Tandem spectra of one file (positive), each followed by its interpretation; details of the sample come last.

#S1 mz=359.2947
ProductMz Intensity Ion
359.294 100 C24H39O2+ precursor
149.132 19 C11H17+
195.137 19 C12H19O2+
135.116 19 C10H15+
95.085 14 C7H11+
163.147 14 C12H19+
177.165 13 C13H21+
109.100 12 C8H13+
263.200 12 C17H27O2+ (loss of C7H12)
341.282 11 C24H37O+ (loss of H2O)
209.154 11 C13H21O2+
121.100 10 C9H13+
323.274 10 C24H35+ (loss of 2 H2O)
189.165 9
107.085 9 C8H11+
249.184 8 C16H25O2+
81.069 7 C6H9+
93.070 7 C7H9+
223.173 6
177.129 6
151.111 6 C10H15O+
245.227 6 C18H29+
175.147 6 C13H19+
235.166 6
191.178 6
181.123 6 C11H17O2+
83.084 5
217.193 5
133.103 5
161.135 5
169.123 4 C10H17O2+
205.159 4 C14H21O+
324.281 4
277.214 4 C18H29O2+ (loss of C6H10)
342.287 4
250.183 3
-> Lithocholic acid, C24H40O3, [M+H-H2O]+, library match (level 2). SMILES C1CC2(C)C(CCC3C2CCC2(C)C(C(C)CCC(=O)O)CCC32)CC1O. Retention 5.1 min.

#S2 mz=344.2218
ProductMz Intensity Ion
344.220 100 C21H30NO3+ precursor
135.044 87 C8H7O2+
86.096 22 C5H12N+
222.184 9 C14H24NO+
112.076 7 C6H10NO+
136.045 6
84.081 5 C5H10N+
131.048 4
196.164 3
117.077 2
121.083 2
149.058 2
191.992 2
129.069 2
128.063 2
87.101 2
178.091 2
88.039 2
140.121 2
97.066 2
173.053 2
79.064 1
145.050 1
168.058 1
326.178 1
133.979 1
309.773 1
342.330 1
127.104 1
283.284 1
115.049 1
334.708 1
241.117 1
98.092 1
109.106 1
133.060 1
-> [M+H]+ of C21H29NO3. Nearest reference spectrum Piperolein B, O=C(CCCCCCC=Cc1ccc2c(c1)OCO2)N1CCCCC1; the fit is partial, so an isomer is as likely. Belongs to Organoheterocyclic compounds / Benzodioxoles. Retention 5.1 min.

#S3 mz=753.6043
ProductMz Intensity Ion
359.294 100 C24H39O2+
360.298 25
341.284 14 C24H37O+
135.116 8 C10H15+
149.132 8 C11H17+
195.137 6 C12H19O2+
163.147 6 C12H19+
323.272 5 C24H35+
263.201 4 C17H27O2+
209.153 4 C13H21O2+
249.184 4 C16H25O2+
177.164 4 C13H21+
169.122 4
245.226 3
121.101 3
342.286 3
361.301 3
223.169 3
95.086 3
191.180 3
181.122 3
109.101 3
277.217 3
235.169 3
237.184 3
81.069 2
205.158 2
189.164 2
217.195 2
123.116 2
137.132 2
151.147 2
205.193 2
203.178 2
231.209 2
324.276 2
-> Ion formula C48H81O6+; adduct and structure open. Retention 5.2 min.

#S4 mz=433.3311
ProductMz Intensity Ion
273.219 100 C19H29O+
255.212 88 C19H27+
433.330 80 C27H45O4+ precursor
415.317 55 C27H43O3+ (loss of H2O)
161.131 50 C12H17+
271.206 41 C19H27O+
289.220 30
147.117 30 C11H15+
256.212 28
253.196 24
151.076 21 C9H11O2+
119.086 20 C9H11+
171.116 16 C13H15+
133.102 16 C10H13+
159.115 14
107.081 13
131.091 12
173.124 11
135.115 10
196.068 10
105.069 10 C8H9+
145.101 9 C11H13+
416.324 9
160.122 8
290.216 8
81.070 8 C6H9+
187.154 8
95.086 8 C7H11+
132.090 7
357.278 7 C24H37O2+ (loss of C3H8O2)
431.312 7
358.244 7
397.301 7
204.184 7
274.233 7
84.084 7
-> Ion formula C27H45O4+; adduct and structure open. Retention 5.3 min.

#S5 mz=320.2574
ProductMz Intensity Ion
121.065 100 C8H9O+
138.089 36
320.254 18 C20H34NO2+ precursor
121.100 8 C9H13+
122.064 8
206.094 7
249.145 6
85.111 6
231.114 5
133.086 5
175.143 5
91.055 5
97.099 4
121.044 4
193.106 4
212.035 4
271.246 4
186.117 4
198.137 4
227.144 4
277.177 4
103.059 4
106.063 4
93.070 4
158.096 4
318.147 4
200.204 4
218.192 4
81.070 3
111.078 3
163.078 3
134.110 3
125.059 3
235.127 3
300.231 3
95.082 3
-> Ion formula C20H34NO2+; adduct and structure open. Retention 5.0 min.

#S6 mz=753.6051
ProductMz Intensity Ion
359.296 100 C24H39O2+
360.299 26
341.285 14 C24H37O+
135.117 8 C10H15+
149.132 7 C11H17+
195.138 6 C12H19O2+
163.148 6 C12H19+
323.274 6 C24H35+
249.186 5 C16H25O2+
209.154 5 C13H21O2+
177.163 4 C13H21+
263.201 4 C17H27O2+
223.169 4
121.101 4
342.288 4
237.184 3
245.228 3
169.123 3
361.302 3
277.218 3
191.180 3
181.123 3
109.101 3
95.085 2
235.170 2
123.117 2
217.196 2
205.196 2
81.070 2
151.149 2
203.181 2
137.133 2
189.165 2
324.278 2
107.085 1
175.147 1
-> Ion formula C48H81O6+; adduct and structure open. Likely class: Steroids and steroid derivatives. Retention 5.2 min.

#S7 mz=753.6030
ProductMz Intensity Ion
359.294 100 C24H39O2+
360.298 29
341.285 14 C24H37O+
149.132 8 C11H17+
135.117 8 C10H15+
195.137 6 C12H19O2+
163.148 6 C12H19+
323.271 6 C24H35+
121.101 5 C9H13+
249.183 5 C16H25O2+
263.200 4 C17H27O2+
342.288 4
177.163 4 C13H21+
209.153 4
109.101 4
223.169 3
191.178 3
95.085 3
361.300 3
203.180 3
245.226 3
205.193 2
237.184 2
169.121 2
277.216 2
189.162 2
235.167 2
151.111 2
81.069 2
137.133 2
205.157 2
324.277 2
133.102 2
181.123 2
123.115 2
151.147 2
-> Ion formula C48H81O6+; adduct and structure open. Likely class: Steroids and steroid derivatives. Retention 5.2 min.

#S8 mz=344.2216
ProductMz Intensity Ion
344.222 100 C21H30NO3+ precursor
135.043 17 C8H7O2+
86.096 7 C5H12N+ (*N1CCCCC1)
222.182 3
112.076 2 C6H10NO+ (*C(=O)N1CCCCC1)
84.081 1 C5H10N+ tetrahydropyridinium (piperidine type)
326.268 1
223.189 1
98.096 1 C6H12N+
136.044 1
342.300 1
-> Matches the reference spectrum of Piperolein B. Formula C21H29NO3, ion [M+H]+, structure O=C(CCCCCCC=Cc1ccc2c(c1)OCO2)N1CCCCC1. Retention 5.1 min.

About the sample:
Species: Homo sapiens
Instrument: maXis
Study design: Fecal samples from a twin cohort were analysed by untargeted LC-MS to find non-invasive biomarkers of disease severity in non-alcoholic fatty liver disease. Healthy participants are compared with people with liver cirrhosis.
Run details: method: reverse phase C18, ESI positive, maXis II; extract: methanol-water (1:1); clinical group: healthy; material: feces
Data set: twin study
MassIVE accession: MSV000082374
